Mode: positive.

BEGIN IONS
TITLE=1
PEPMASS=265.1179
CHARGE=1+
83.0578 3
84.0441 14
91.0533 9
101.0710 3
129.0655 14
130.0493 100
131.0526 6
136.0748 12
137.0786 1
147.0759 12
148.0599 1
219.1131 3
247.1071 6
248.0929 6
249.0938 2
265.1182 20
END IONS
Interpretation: [M+H]+, C13H16N2O4, NC(=O)CCC(NC(=O)Cc1ccccc1)C(=O)O, Phenylacetylglutamine [level 2]. (Organic acids and derivatives / Carboxylic acids and derivatives). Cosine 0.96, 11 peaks. RT = 1.9 min.
Peak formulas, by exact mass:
  84.0441 C4H6NO+
  91.0533 C7H7+ benzyl/tropylium
  101.0710 C4H9N2O+
  129.0655 C5H9N2O2+
  130.0493 C5H8NO3+ from *C(CCC(N)=O)C(=O)O
  136.0748 C8H10NO+ from *NC(=O)Cc1ccccc1
  147.0759 C5H11N2O3+ from *NC(CCC(N)=O)C(=O)O
  247.1071 C13H15N2O3+ (loss of H2O)
  265.1182 precursor

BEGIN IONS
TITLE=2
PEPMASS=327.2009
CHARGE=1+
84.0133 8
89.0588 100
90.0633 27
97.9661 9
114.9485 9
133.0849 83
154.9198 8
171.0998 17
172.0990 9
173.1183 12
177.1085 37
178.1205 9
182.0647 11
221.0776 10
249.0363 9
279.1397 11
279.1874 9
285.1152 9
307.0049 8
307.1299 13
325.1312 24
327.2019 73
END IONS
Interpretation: heptaethylene glycol, OCCOCCOCCOCCOCCOCCOCCO; C14H30O8, [M+H]+. No standard was run. Class: Organooxygen compounds. RT = 2.0 min.
Possible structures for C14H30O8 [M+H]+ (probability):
  heptaethylene glycol, OCCOCCOCCOCCOCCOCCOCCO (100%)
  something else (0%)
Peak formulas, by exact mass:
  89.0588 C4H9O2+ from *CCOCCO
  133.0849 C6H13O3+ from *CCOCCOCCO
  327.2019 precursor

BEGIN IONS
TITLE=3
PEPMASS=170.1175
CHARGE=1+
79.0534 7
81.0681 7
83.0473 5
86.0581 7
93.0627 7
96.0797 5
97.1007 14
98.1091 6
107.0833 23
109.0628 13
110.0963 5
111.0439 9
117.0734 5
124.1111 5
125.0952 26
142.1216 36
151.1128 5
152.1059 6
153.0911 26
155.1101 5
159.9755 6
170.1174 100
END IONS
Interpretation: The ion is C9H16NO2+. RT = 2.3 min.
Peak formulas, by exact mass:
  79.0534 C6H7+ (loss of C3H9NO2)
  96.0797 C6H10N+ (loss of C3H6O2)
  97.1007 C7H13+ (loss of C2H3NO2)
  110.0963 C7H12N+ (loss of C2H4O2)
  111.0439 C6H7O2+ (loss of C3H9N)
  124.1111 C8H14N+ (loss of CH2O2)
  125.0952 C8H13O+ (loss of CH3NO)
  142.1216 C8H16NO+ (loss of CO)
  152.1059 C9H14NO+ (loss of H2O)
  153.0911 C9H13O2+ (loss of NH3)
  170.1174 precursor

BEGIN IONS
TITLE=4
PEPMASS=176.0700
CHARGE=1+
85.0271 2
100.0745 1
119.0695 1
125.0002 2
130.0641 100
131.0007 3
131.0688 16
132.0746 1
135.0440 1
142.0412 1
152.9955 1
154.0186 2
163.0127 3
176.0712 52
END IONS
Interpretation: C10H10NO2+; most likely C10H9NO2 as [M+H]+. No structure assigned. Class: Indoles and derivatives. RT = 2.9 min.
Possible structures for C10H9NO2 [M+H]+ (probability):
  Indole-3-acetic acid, O=C(O)Cc1c[nH]c2ccccc12 (38%)
  something else (62%)
Peak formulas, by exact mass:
  130.0641 C9H8N+ (loss of CH2O2)
  176.0712 precursor

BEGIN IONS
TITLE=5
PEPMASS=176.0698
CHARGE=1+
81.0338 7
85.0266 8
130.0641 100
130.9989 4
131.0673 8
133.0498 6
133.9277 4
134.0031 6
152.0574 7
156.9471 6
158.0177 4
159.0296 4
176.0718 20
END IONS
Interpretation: C10H10NO2+; most likely C10H9NO2 as [M+H]+. No structure assigned. RT = 2.9 min.
Possible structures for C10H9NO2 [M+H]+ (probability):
  Indole-3-acetic acid, O=C(O)Cc1c[nH]c2ccccc12 (14%)
  3,4-dihydroisoquinoline-3-carboxylic acid, O=C(O)C1Cc2ccccc2C=N1 (4%)
  something else (82%)
Peak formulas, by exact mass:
  81.0338 C5H5O+ (loss of C5H5NO)
  130.0641 C9H8N+ (loss of CH2O2)
  176.0718 precursor

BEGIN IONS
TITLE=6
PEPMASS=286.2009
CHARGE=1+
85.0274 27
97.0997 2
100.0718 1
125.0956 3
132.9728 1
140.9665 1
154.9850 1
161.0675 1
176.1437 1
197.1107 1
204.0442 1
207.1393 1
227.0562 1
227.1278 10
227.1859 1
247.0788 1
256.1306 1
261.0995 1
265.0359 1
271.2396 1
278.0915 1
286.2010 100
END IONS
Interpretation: The ion is C15H28NO4+. Class: Fatty Acyls. RT = 3.1 min.
Peak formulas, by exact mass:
  85.0274 C4H5O2+
  125.0956 C8H13O+
  227.1278 C12H19O4+ (loss of C3H9N)
  286.2010 precursor

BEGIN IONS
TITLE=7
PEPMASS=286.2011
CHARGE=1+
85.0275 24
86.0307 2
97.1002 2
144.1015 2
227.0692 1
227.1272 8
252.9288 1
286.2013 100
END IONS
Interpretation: acylcarnitine; CAR 8:1; C15H27NO4; [M+H]+. RT = 3.1 min.
Peak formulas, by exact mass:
  85.0275 C4H5O2+
  97.1002 C7H13+
  144.1015 C7H14NO2+
  227.1272 C12H19O4+ (loss of C3H9N)
  286.2013 precursor

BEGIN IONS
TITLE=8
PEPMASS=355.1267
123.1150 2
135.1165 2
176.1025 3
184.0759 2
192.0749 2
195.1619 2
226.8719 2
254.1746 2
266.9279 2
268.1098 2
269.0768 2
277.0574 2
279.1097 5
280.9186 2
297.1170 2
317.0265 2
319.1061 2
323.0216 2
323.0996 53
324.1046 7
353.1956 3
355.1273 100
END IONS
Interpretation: No annotation. RT = 3.3 min

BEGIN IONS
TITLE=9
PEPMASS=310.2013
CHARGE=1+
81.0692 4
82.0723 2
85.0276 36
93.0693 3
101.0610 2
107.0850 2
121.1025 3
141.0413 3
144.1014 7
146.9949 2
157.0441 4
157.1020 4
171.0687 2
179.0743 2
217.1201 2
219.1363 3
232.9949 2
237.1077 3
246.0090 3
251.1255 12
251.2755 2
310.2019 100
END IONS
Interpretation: Level 3: CAR 10:3 | C17H27NO4 | [M+H]+. RT = 3.5 min.
Peak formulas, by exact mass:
  81.0692 C6H9+
  85.0276 C4H5O2+
  93.0693 C7H9+
  107.0850 C8H11+
  144.1014 C7H14NO2+
  219.1363 C14H19O2+ (loss of C3H9NO2)
  251.1255 C14H19O4+ (loss of C3H9N)
  310.2019 precursor

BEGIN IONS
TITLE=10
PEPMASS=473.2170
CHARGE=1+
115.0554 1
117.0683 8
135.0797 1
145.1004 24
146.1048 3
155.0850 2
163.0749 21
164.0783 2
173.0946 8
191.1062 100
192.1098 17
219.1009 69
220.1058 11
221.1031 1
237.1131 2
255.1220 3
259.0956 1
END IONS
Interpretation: The ion is C26H33O8+. Class: Phenylpropanoic acids. RT = 3.7 min.
Peak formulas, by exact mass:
  145.1004 C11H13+
  163.0749 C10H11O2+
  173.0946 C12H13O+
  191.1062 C12H15O2+
  219.1009 C13H15O3+

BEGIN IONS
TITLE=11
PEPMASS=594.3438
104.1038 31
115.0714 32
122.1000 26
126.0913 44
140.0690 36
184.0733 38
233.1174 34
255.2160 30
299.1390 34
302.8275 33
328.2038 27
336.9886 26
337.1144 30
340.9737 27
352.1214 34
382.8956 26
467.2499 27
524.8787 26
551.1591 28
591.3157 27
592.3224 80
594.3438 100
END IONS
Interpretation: No confident match or formula. RT = 4.1 min

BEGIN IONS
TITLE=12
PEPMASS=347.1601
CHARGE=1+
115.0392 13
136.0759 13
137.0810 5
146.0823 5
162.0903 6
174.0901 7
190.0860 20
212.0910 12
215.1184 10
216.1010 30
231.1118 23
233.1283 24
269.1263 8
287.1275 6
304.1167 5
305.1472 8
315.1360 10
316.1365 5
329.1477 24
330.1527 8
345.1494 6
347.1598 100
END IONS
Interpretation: C18H23N2O5+; most likely C18H22N2O5 as [M+H]+. No structure assigned. RT = 4.2 min.
Peak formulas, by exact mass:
  115.0392 C5H7O3+
  136.0759 C8H10NO+
  146.0823 C9H10N2+•
  162.0903 C10H12NO+
  174.0901 C11H12NO+
  190.0860 C11H12NO2+
  212.0910 C10H14NO4+
  216.1010 C13H14NO2+
  231.1118 C13H15N2O2+
  233.1283 C13H17N2O2+
  269.1263 C16H17N2O2+ (loss of C2H6O3)
  287.1275 C17H19O4+ (loss of CH4N2O)
  304.1167 C16H18NO5+ (loss of C2H5N)
  305.1472 C16H21N2O4+ (loss of C2H2O)
  329.1477 C18H21N2O4+ (loss of H2O)
  347.1598 precursor

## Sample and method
Species: Homo sapiens
Mass spectrometer: maXis 4G
Preparation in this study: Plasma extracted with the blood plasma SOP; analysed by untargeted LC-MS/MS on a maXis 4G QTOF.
Material: blood plasma
Clinical group: liver cirrhosis
Project: Nobel twin study blood plasma
